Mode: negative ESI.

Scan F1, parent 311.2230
311.2231 / 100.0 precursor
293.2121 / 9.2 C18H29O3- (H2O lost)
275.2019 / 2.6 C18H27O2- (2 H2O lost)
241.1446 / 6.3 C13H21O4- (C5H10 lost)
223.1344 / 1.8 C13H19O3- (C5H12O lost)
214.1533 / 0.7
213.1499 / 6.6 C12H21O3- (C6H10O lost)
211.1338 / 0.7
202.1171 / 0.8
201.1134 / 17.1 C10H17O4-
199.1347 / 1.2 C11H19O3-
195.1397 / 1.8 C12H19O2-
183.1391 / 24.1 C11H19O2-
181.1237 / 1.5 C11H17O2-
173.0821 / 1.5 C8H13O4-
171.1028 / 2.5 C9H15O3-
169.1230 / 0.7
145.0299 / 1.6
139.0404 / 0.6
127.1130 / 2.4 C8H15O-
127.0766 / 6.0 C7H11O2-
125.0969 / 1.3 C8H13O-
115.0400 / 0.8
109.0660 / 2.2 C7H9O-
99.0817 / 0.7
73.0295 / 1.5 C3H5O2-
59.0137 / 1.9 C2H3O2-
58.0060 / 9.4
Identity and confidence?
Composition C18H31O4-; not identified further. Class: Fatty Acyls. Confidence 1.00. Collision energy 27.5.

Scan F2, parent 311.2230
311.2228 / 100.0 precursor
297.8606 / 2.8
294.2165 / 3.0
293.2122 / 55.8 C18H29O3- (H2O lost)
275.2040 / 2.9
213.1506 / 3.8 C12H21O3- (C6H10O lost)
211.1339 / 3.0 C12H19O3-
171.1034 / 3.8 C9H15O3-
157.0869 / 7.7 C8H13O3-
59.0138 / 9.1 C2H3O2-
What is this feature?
Composition C18H31O4-; not identified further. Class: Fatty Acyls. Confidence 1.00. Collision energy 27.5.

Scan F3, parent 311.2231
311.2231 / 100.0 precursor
293.2125 / 7.5 C18H29O3- (H2O lost)
267.2312 / 0.6
265.2174 / 1.1 C17H29O2- (CH2O2 lost)
249.2218 / 0.8 C17H29O- (CH2O3 lost)
228.1361 / 1.2
199.1342 / 1.5 C11H19O3-
197.1187 / 1.1 C11H17O3-
183.0124 / 0.6
181.1238 / 9.4 C11H17O2-
176.0497 / 0.5
169.1240 / 1.9 C10H17O2-
167.1085 / 0.5 C10H15O2-
155.1083 / 0.8 C9H15O2-
153.1289 / 3.8 C10H17O-
142.1007 / 0.5
129.0923 / 1.3 C7H13O2-
127.1131 / 1.4 C8H15O-
125.0974 / 1.0 C8H13O-
111.0818 / 0.7 C7H11O-
70.9685 / 0.7
57.0345 / 0.5 C3H5O-
Annotation?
Composition C18H31O4-; not identified further. Class: Fatty Acyls. Confidence 1.00. Collision energy 27.5.

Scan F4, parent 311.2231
311.2230 / 100.0 precursor
293.2124 / 7.2 C18H29O3- (H2O lost)
275.2025 / 0.9 C18H27O2- (2 H2O lost)
267.2319 / 1.2
265.2174 / 1.1 C17H29O2- (CH2O2 lost)
249.2215 / 2.2 C17H29O- (CH2O3 lost)
239.2367 / 0.6
200.1056 / 2.6
199.0983 / 0.6 C10H15O4-
185.1183 / 0.6 C10H17O3-
183.1398 / 0.5 C11H19O2-
181.1607 / 0.5 C12H21O-
171.1027 / 1.8 C9H15O3-
167.1080 / 1.3 C10H15O2-
157.1238 / 1.0 C9H17O2-
155.1441 / 2.1 C10H19O-
155.1071 / 0.7 C9H15O2-
153.0924 / 1.2 C9H13O2-
141.1289 / 1.4 C9H17O-
141.0922 / 1.9 C8H13O2-
139.1130 / 1.6 C9H15O-
139.0776 / 0.6 C8H11O2-
125.0974 / 4.2 C8H13O-
123.0818 / 0.7 C8H11O-
97.0662 / 1.2 C6H9O-
59.0136 / 0.5 C2H3O2-
57.0345 / 0.9 C3H5O-
Best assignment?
Composition C18H31O4-; not identified further. Class: Fatty Acyls. Confidence 1.00. Collision energy 27.5.

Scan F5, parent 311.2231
311.2230 / 100.0 precursor
294.2159 / 5.0
293.2125 / 77.0 C18H29O3- (H2O lost)
249.2225 / 3.8 C17H29O- (CH2O3 lost)
195.1386 / 3.9 C12H19O2-
177.1285 / 2.8
What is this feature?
Composition C18H31O4-; not identified further. Class: Fatty Acyls. Confidence 1.00. Collision energy 27.5.

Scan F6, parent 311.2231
311.2230 / 100.0 precursor
293.2126 / 8.4 C18H29O3- (H2O lost)
283.2277 / 0.5 C17H31O3- (CO lost)
275.2020 / 0.8 C18H27O2- (2 H2O lost)
267.2325 / 0.7 C17H31O2- (CO2 lost)
265.2174 / 0.9 C17H29O2- (CH2O2 lost)
249.2222 / 0.6 C17H29O- (CH2O3 lost)
242.1530 / 1.0
213.1499 / 1.2 C12H21O3- (C6H10O lost)
211.1337 / 1.4 C12H19O3-
196.1421 / 0.6
195.1391 / 10.1 C12H19O2-
183.1393 / 2.5 C11H19O2-
167.1442 / 3.4 C11H19O-
157.0872 / 1.2 C8H13O3-
128.0845 / 0.7
127.0767 / 0.5 C7H11O2-
115.0766 / 1.3 C6H11O2-
113.0974 / 1.0 C7H13O-
99.0817 / 0.6 C6H11O-
97.0659 / 0.5 C6H9O-
59.0136 / 0.6 C2H3O2-
57.0344 / 0.5 C3H5O-
Which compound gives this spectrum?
Composition C18H31O4-; not identified further. Class: Fatty Acyls. Confidence 1.00. Collision energy 27.5.

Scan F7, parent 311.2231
311.2229 / 100.0 precursor
309.2070 / 0.7
293.2125 / 3.9 C18H29O3- (H2O lost)
291.1954 / 2.2
249.2219 / 1.0 C17H29O- (CH2O3 lost)
243.1604 / 1.7 C13H23O4- (C5H8 lost)
227.1290 / 0.7 C12H19O4- (C6H12 lost)
209.1184 / 3.3 C12H17O3-
183.1387 / 1.5 C11H19O2-
181.1594 / 0.5 C12H21O-
171.1028 / 5.3 C9H15O3-
165.1285 / 1.2 C11H17O-
155.1447 / 1.2 C10H19O-
139.1132 / 1.2 C9H15O-
127.1130 / 1.7 C8H15O-
125.0972 / 1.9 C8H13O-
111.0818 / 0.6 C7H11O-
83.0504 / 0.9 C5H7O-
71.0502 / 4.7 C4H7O-
70.0962 / 1.2
57.0345 / 0.5 C3H5O-
55.0186 / 0.5 C3H3O-
Annotation?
Composition C18H31O4-; not identified further. Class: Fatty Acyls. Confidence 1.00. Collision energy 27.5.

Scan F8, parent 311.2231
311.2230 / 100.0 precursor
307.6947 / 0.7
293.2120 / 9.4 C18H29O3- (H2O lost)
275.2019 / 4.0 C18H27O2- (2 H2O lost)
253.1823 / 0.7
241.1443 / 3.8 C13H21O4- (C5H10 lost)
223.1346 / 2.4 C13H19O3- (C5H12O lost)
214.1538 / 0.8
213.1504 / 4.6 C12H21O3- (C6H10O lost)
202.1165 / 1.0
201.1132 / 28.2 C10H17O4-
199.0972 / 1.0
195.1386 / 1.5 C12H19O2-
183.1391 / 18.1 C11H19O2-
181.1237 / 1.1
171.1030 / 4.2 C9H15O3-
165.0917 / 0.7
155.1079 / 2.0 C9H15O2-
137.0974 / 0.9
127.1130 / 3.5 C8H15O-
127.0769 / 4.9 C7H11O2-
125.0976 / 2.0 C8H13O-
119.9338 / 0.7
109.0658 / 1.6 C7H9O-
73.0296 / 1.0
59.0139 / 1.1
58.0060 / 8.4
50.0784 / 0.6
Annotation?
Composition C18H31O4-; not identified further. Class: Fatty Acyls. Confidence 1.00. Collision energy 27.5.

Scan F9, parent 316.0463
316.0464 / 36.3 precursor
285.0229 / 6.4
284.0203 / 100.0
267.0175 / 10.3
266.0094 / 7.0
256.0249 / 15.7
241.0153 / 4.8
240.0303 / 5.6
238.0147 / 12.8
228.0304 / 9.6
216.0304 / 8.0 C11H6NO4-
215.0216 / 3.7
214.0144 / 8.1
213.0196 / 20.1
212.0353 / 33.0
211.0280 / 3.2
188.0353 / 12.2 C10H6NO3-
186.0188 / 4.0
185.0244 / 15.5
184.0405 / 19.3 C11H6NO2-
172.0405 / 8.6 C10H6NO2-
169.0298 / 4.3
168.0460 / 3.5
163.9993 / 6.5
160.0404 / 13.5 C9H6NO2-
145.0296 / 7.7 C9H5O2-
136.0044 / 4.3
65.9985 / 7.3 C3NO-
Annotation?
Composition C15H10NO7-; not identified further. Confidence 1.00. Collision energy 27.5.

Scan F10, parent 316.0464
316.0461 / 55.1 precursor
302.0307 / 4.7 C14H8NO7- (CH2 lost)
298.0352 / 6.8 C15H8NO6- (H2O lost)
285.0236 / 6.6
284.0203 / 100.0
256.0251 / 13.4
240.0305 / 20.6
228.0301 / 21.9
216.0303 / 27.0 C11H6NO4-
213.0198 / 26.9
212.0354 / 65.6
211.0276 / 3.7
198.1219 / 3.6
188.0354 / 20.7 C10H6NO3-
186.0194 / 6.4
185.0437 / 3.6
185.0244 / 8.7
184.0405 / 61.7 C11H6NO2-
172.0408 / 7.5 C10H6NO2-
170.0245 / 3.9
162.0197 / 7.1
160.0406 / 32.0 C9H6NO2-
146.0249 / 5.1
145.0298 / 9.5 C9H5O2-
141.0345 / 4.7
134.0247 / 3.6
117.0347 / 10.8 C8H5O-
65.9985 / 10.6 C3NO-
What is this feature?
Composition C15H10NO7-; not identified further. Confidence 1.00. Collision energy 27.5.

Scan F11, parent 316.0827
316.0820 / 20.2 precursor
301.0594 / 6.8
285.0594 / 7.0
284.0565 / 100.0 C15H10NO5- (CH4O lost)
270.0365 / 2.1
269.0330 / 31.6
226.0265 / 2.4
225.0428 / 3.9
212.0362 / 2.2
166.0511 / 8.5 C8H8NO3-
165.0432 / 33.5 C8H7NO3-•
151.0275 / 3.3
150.0199 / 17.5 C7H4NO3-
149.0441 / 2.6
148.0406 / 88.4 C8H6NO2-
136.0404 / 2.7
134.0247 / 3.0
133.0170 / 57.9
107.0378 / 2.4
106.0300 / 13.0 C6H4NO-
105.0220 / 2.3
91.0189 / 2.3
Annotation?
Ion C16H14NO6-, likely [M-H]- of C16H15NO6; structure open. Class: Benzene and substituted derivatives. Confidence 0.99. Collision energy 27.5.

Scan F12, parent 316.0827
316.0826 / 10.8 precursor
285.0603 / 3.4
284.0568 / 48.9 C15H10NO5- (CH4O lost)
269.0327 / 4.3
225.0428 / 3.0
196.0612 / 2.6
181.0383 / 11.0 C8H7NO4-•
166.0148 / 5.1 C7H4NO4-
151.0274 / 4.3
123.0328 / 2.0
122.0250 / 4.9 C6H4NO2-
119.0335 / 3.1
118.0300 / 100.0 C7H4NO-
What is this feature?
Ion C16H14NO6-, likely [M-H]- of C16H15NO6; structure open. Class: Benzene and substituted derivatives. Confidence 0.99. Collision energy 27.5.

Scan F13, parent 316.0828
316.0828 / 13.2 precursor
301.0589 / 2.0
285.0269 / 2.9
284.0566 / 29.4 C15H10NO5- (CH4O lost)
284.0205 / 11.0
269.0330 / 17.9
241.0376 / 5.5
240.0666 / 4.9 C14H10NO3- (C2H4O3 lost)
240.0305 / 2.7
229.0145 / 2.2
226.0273 / 4.5
225.0432 / 12.9 C13H7NO3-•
212.0356 / 3.5
192.1396 / 2.9
181.0382 / 5.6
180.0303 / 9.8 C8H6NO4-
165.0065 / 3.1
149.0119 / 14.3
148.0043 / 5.3
122.0252 / 2.7
119.0335 / 3.0
118.0300 / 100.0 C7H4NO-
65.9985 / 2.3
What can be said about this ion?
Ion C16H14NO6-, likely [M-H]- of C16H15NO6; structure open. Class: Benzene and substituted derivatives. Confidence 0.99. Collision energy 27.5.

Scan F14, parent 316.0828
316.0829 / 11.9 precursor
301.0597 / 2.4
285.0604 / 2.0
284.0565 / 31.6 C15H10NO5- (CH4O lost)
284.0208 / 7.9
269.0330 / 16.2
240.0666 / 5.3 C14H10NO3- (C2H4O3 lost)
226.0271 / 4.7
225.0432 / 15.5 C13H7NO3-•
198.0327 / 2.0
181.0380 / 2.5
180.0303 / 7.9 C8H6NO4-
165.0072 / 5.5
152.0355 / 2.8
149.0119 / 12.2
148.0043 / 6.0
119.0333 / 2.3
118.0300 / 100.0 C7H4NO-
Annotation?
Ion C16H14NO6-, likely [M-H]- of C16H15NO6; structure open. Class: Benzene and substituted derivatives. Confidence 1.00. Collision energy 27.5.

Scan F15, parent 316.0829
316.0826 / 15.9 precursor
285.0597 / 7.5
284.0567 / 100.0 C15H10NO5- (CH4O lost)
240.0668 / 36.3 C14H10NO3- (C2H4O3 lost)
194.0611 / 3.3
182.0460 / 5.7 C8H8NO4-
181.0383 / 3.1
150.0198 / 23.5 C7H4NO3-
132.0457 / 8.2 C8H6NO-
122.0250 / 12.0 C6H4NO2-
118.0301 / 20.4 C7H4NO-
What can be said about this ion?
Ion C16H14NO6-, likely [M-H]- of C16H15NO6; structure open. Confidence 0.86. Collision energy 27.5.
Structure candidates for C16H15NO6 [M-H]-, most likely first: 12% COC(=O)Cc1c(O)ccn(Cc2ccc3c(c2)OCO3)c1=O; 88% not listed

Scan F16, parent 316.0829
316.0829 / 91.7 precursor
301.0593 / 43.8 C15H11NO6-•
300.0518 / 43.2 C15H10NO6- (CH4 lost)
286.0364 / 7.5 C14H8NO6- (C2H6 lost)
285.0593 / 5.0
284.0568 / 72.0 C15H10NO5- (CH4O lost)
270.0397 / 12.2
269.0331 / 100.0
268.0253 / 37.8
242.0460 / 56.1 C13H8NO4- (C3H6O2 lost)
241.0382 / 53.4 C13H7NO4-•
240.0302 / 3.4
226.0276 / 7.1
225.0434 / 4.5
214.0512 / 11.5 C12H8NO3-
213.0427 / 6.6
213.0193 / 4.3
212.0354 / 18.7
198.0324 / 6.2
186.0560 / 5.0 C11H8NO2-
184.0404 / 6.3 C11H6NO2-
181.0385 / 4.7
171.0455 / 4.9 C11H7O2-
149.0121 / 8.8
148.0042 / 4.5
122.0250 / 4.8 C6H4NO2-
120.0092 / 11.9
118.0301 / 27.1 C7H4NO-
Annotation?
Composition C16H14NO6-; not identified further. Class: Benzene and substituted derivatives. Confidence 1.00. Collision energy 27.5.

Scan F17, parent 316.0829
316.0830 / 14.2 precursor
301.0595 / 22.6 C15H11NO6-•
285.0601 / 6.1
284.0568 / 85.7 C15H10NO5- (CH4O lost)
270.0370 / 7.4
269.0331 / 100.0
225.0430 / 9.7
197.0482 / 2.3
176.0356 / 2.9
166.0508 / 4.8 C8H8NO3-
165.0433 / 30.0 C8H7NO3-•
150.0199 / 20.5 C7H4NO3-
148.0406 / 15.7 C8H6NO2-
135.0090 / 5.7
134.0213 / 2.0
133.0171 / 79.8
125.0248 / 2.3
107.0142 / 3.9
106.0300 / 12.9 C6H4NO-
79.0189 / 2.4
69.0346 / 2.4
Annotation?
Ion C16H14NO6-, likely [M-H]- of C16H15NO6; structure open. Class: Benzene and substituted derivatives. Confidence 0.99. Collision energy 27.5.

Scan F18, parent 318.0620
318.0621 / 2.2 precursor
287.0391 / 6.2
286.0359 / 100.0 C14H8NO6- (CH4O lost)
243.0286 / 2.4
242.0462 / 17.1 C13H8NO4- (C2H4O3 lost)
241.0383 / 2.0
214.0508 / 4.8 C12H8NO3-
196.0406 / 2.2
135.0287 / 2.9
134.0249 / 89.2 C7H4NO2-
133.0173 / 4.3
121.0296 / 5.6 C7H5O2-
120.0093 / 2.6
107.0140 / 8.7
Identity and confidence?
Ion C15H12NO7-, likely [M-H]- of C15H13NO7; structure open. Class: Benzene and substituted derivatives. Confidence 0.98. Collision energy 27.5.

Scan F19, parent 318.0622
318.0621 / 9.9 precursor
287.0394 / 5.9
286.0360 / 100.0 C14H8NO6- (CH4O lost)
242.0460 / 21.9 C13H8NO4- (C2H4O3 lost)
241.0384 / 2.2
225.0434 / 2.0
214.0514 / 7.4 C12H8NO3-
186.0564 / 3.4
182.0460 / 15.9 C8H8NO4-
150.0198 / 38.9 C7H4NO3-
134.0249 / 14.2 C7H4NO2-
122.0249 / 14.2 C6H4NO2-
109.0296 / 4.1 C6H5O2-
What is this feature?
Ion C15H12NO7-, likely [M-H]- of C15H13NO7; structure open. Class: Benzene and substituted derivatives. Confidence 0.99. Collision energy 27.5.

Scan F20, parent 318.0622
318.0619 / 11.0 precursor
287.0395 / 7.0
286.0359 / 100.0 C14H8NO6- (CH4O lost)
243.0511 / 2.6
242.0460 / 45.3 C13H8NO4- (C2H4O3 lost)
241.0382 / 12.9 C13H7NO4-•
225.0432 / 3.9
214.0511 / 6.7 C12H8NO3-
213.0431 / 2.1
186.0560 / 3.1
182.0459 / 2.4
150.0198 / 15.3 C7H4NO3-
134.0250 / 12.8 C7H4NO2-
122.0249 / 6.9 C6H4NO2-
Best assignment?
Ion C15H12NO7-, likely [M-H]- of C15H13NO7; structure open. Class: Benzene and substituted derivatives. Confidence 1.00. Collision energy 27.5.

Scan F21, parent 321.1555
321.1555 / 70.4 precursor
159.1026 / 3.2
141.0924 / 12.8 C8H13O2-
119.0350 / 17.7 C4H7O4-
113.0246 / 14.5 C5H5O3-
101.0245 / 27.2 C4H5O3-
95.0140 / 2.8
89.0245 / 38.6 C3H5O3-
85.0295 / 7.2 C4H5O2-
71.0138 / 40.9 C3H3O2-
59.0138 / 100.0 C2H3O2-
What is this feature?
Ion C14H25O8-, likely [M-H]- of C14H26O8; structure open. Confidence 0.99. Collision energy 27.5.

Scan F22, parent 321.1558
321.1557 / 80.1 precursor
159.1028 / 4.4 C8H15O3-
141.0925 / 15.0 C8H13O2-
119.0351 / 16.0 C4H7O4-
113.0246 / 13.6 C5H5O3-
101.0245 / 26.4 C4H5O3-
95.0140 / 3.4
89.0245 / 38.4 C3H5O3-
85.0297 / 8.8 C4H5O2-
83.0141 / 2.6
73.0296 / 2.2
71.0139 / 41.2 C3H3O2-
59.0139 / 100.0 C2H3O2-
What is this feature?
Ion C14H25O8-, likely [M-H]- of C14H26O8; structure open. Confidence 0.99. Collision energy 27.5.

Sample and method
Organism listed for the study: Aconitum carmichaelii
Mass spectrometer: Q Exactive
Title: Reference metabolome of Aconitum carmichaelii, several tissues, redundant spectra removed
